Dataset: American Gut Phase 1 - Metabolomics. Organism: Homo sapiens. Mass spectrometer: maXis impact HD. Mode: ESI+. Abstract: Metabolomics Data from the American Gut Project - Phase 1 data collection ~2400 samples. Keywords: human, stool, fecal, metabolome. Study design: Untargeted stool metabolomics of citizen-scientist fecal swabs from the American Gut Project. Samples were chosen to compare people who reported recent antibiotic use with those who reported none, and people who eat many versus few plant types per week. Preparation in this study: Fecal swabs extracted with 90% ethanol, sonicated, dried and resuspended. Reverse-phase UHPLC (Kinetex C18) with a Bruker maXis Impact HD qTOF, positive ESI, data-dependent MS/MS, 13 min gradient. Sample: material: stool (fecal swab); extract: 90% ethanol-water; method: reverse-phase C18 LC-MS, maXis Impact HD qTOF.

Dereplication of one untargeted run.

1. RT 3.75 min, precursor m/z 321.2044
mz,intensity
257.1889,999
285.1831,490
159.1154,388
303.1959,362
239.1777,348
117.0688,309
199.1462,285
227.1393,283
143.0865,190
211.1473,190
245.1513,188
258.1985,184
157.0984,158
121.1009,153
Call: Composition C19H29O4+; not identified further.
Peaks:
  285.1831: C19H25O2+ (loss of 2 H2O)
  257.1889: C18H25O+ (loss of CH2O2 + H2O)
  245.1513: C16H21O2+ (loss of C3H8O2)
  239.1777: C18H23+ (loss of CH6O4)
  211.1473: C16H19+
  199.1462: C15H19+
  159.1154: C12H15+
  121.1009: C9H13+
  117.0688: C9H9+

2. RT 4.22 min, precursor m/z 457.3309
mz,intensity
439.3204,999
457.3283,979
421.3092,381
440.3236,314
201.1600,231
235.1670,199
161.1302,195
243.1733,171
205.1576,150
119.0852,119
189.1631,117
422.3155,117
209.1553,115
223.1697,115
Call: Composition C29H45O4+; not identified further.
Peaks:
  457.3283: C29H45O4+ (precursor)
  439.3204: C29H43O3+ (loss of H2O)
  421.3092: C29H41O2+ (loss of 2 H2O)
  243.1733: C17H23O+
  235.1670: C15H23O2+
  205.1576: C14H21O+
  189.1631: C14H21+
  119.0852: C9H11+

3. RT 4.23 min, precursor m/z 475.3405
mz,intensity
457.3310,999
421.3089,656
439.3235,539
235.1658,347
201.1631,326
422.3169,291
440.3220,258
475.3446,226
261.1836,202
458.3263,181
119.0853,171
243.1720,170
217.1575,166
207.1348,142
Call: Composition C29H47O5+; not identified further.
Peaks:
  457.3310: C29H45O4+ (loss of H2O)
  422.3169: C29H42O2+•
  421.3089: C29H41O2+ (loss of 3 H2O)
  261.1836: C17H25O2+
  243.1720: C17H23O+
  217.1575: C15H21O+
  201.1631: C15H21+
  119.0853: C9H11+

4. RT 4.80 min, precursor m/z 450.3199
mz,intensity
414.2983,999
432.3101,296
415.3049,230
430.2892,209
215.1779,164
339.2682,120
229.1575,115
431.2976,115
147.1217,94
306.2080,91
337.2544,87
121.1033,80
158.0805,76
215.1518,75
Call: Composition C26H44NO5+; not identified further. Class: Steroids and steroid derivatives.
Peaks:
  432.3101: C26H42NO4+ (loss of H2O)
  431.2976: C26H41NO4+•
  415.3049: C26H41NO3+•
  414.2983: C26H40NO3+ (loss of 2 H2O)
  339.2682: C24H35O+
  229.1575: C16H21O+
  215.1779: C16H23+
  158.0805: C7H12NO3+

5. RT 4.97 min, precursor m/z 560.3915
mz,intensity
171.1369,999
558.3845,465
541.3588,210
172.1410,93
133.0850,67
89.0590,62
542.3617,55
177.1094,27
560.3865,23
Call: Not annotated.
